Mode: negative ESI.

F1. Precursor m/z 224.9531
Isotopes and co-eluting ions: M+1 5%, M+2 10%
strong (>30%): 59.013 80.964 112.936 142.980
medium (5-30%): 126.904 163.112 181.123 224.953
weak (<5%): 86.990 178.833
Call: The ion is C5H5O6S2-. RT = 1.3 min CE 30.
Annotated peaks: 224.953: C5H5O6S2- precursor | 142.980: C5H3O3S- (loss of H2O3S) | 112.936: HO3S2- | 80.964: HO3S- | 59.013: C2H3O2-

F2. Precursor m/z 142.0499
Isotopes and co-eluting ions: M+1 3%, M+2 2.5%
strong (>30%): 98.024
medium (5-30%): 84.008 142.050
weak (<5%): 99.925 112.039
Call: Best ion formula, uncertain: C6H8NO3-. RT = 4.5 min CE 30.
Annotated peaks: 142.050: C6H8NO3- precursor | 112.039: C5H6NO2- (loss of CH2O) | 98.024: C4H4NO2- (loss of C2H4O) | 84.008: C3H2NO2- (loss of C3H6O)

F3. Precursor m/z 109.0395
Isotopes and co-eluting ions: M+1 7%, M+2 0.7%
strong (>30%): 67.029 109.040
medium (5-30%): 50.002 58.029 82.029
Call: C5H5N2O-; most likely C5H6N2O as [M-H]-. No structure assigned. RT = 1.0 min CE 30.
Possible structures for C5H6N2O [M-H]- (probability): N-[(Z)-2-cyanoethenyl]acetamide, CC(=O)NC=CC#N: 50% | N-(1-cyanoethenyl)acetamide, C=C(C#N)NC(C)=O: 12% | 1-Acetylimidazole, CC(=O)n1ccnc1: 4% | not listed: 34%
Annotated peaks: 109.040: C5H5N2O- precursor | 82.029: C4H4NO- (loss of HCN) | 67.029: C3H3N2- (loss of C2H2O) | 50.002: C3N- (loss of C2H5NO)

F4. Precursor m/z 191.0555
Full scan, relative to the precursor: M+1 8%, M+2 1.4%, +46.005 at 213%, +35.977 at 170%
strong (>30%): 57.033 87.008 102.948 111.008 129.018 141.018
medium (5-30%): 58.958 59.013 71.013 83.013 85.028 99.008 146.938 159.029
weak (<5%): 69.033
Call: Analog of 1,5-anhydro-glucitol (OCC1OCC(O)C(O)C1O); mass difference +27.9949, +CO. Likely C7H12O6, observed as [M-H]-. The formula is firmer than the structure. RT = 1.9 min CE 30.
Annotated peaks: 159.029: C6H7O5- (loss of CH4O) | 141.018: C6H5O4- (loss of CH6O2) | 129.018: C5H5O4- (loss of C2H6O2) | 111.008: C5H3O3- (loss of C2H8O3) | 99.008: C4H3O3- (loss of C3H8O3) | 87.008: C3H3O3- | 85.028: C4H5O2- | 83.013: C4H3O2- | 71.013: C3H3O2- | 69.033: C4H5O- | 59.013: C2H3O2- | 57.033: C3H5O-

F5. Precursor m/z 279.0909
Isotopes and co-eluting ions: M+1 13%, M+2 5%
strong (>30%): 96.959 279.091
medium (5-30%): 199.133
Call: C11H19O6S-; most likely C11H20O6S as [M-H]-. No structure assigned. RT = 1.4 min CE 30.
Annotated peaks: 279.091: C11H19O6S- precursor | 199.133: C11H19O3- (loss of SO3) | 96.959: HO4S-

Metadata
Source: Arabidopsis thaliana
MS platform: Thermo Q Exactive HF hybrid Orbitrap
Run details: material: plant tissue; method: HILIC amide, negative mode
Study: Arabidopsis Nit1 knockout metabolomics
Repository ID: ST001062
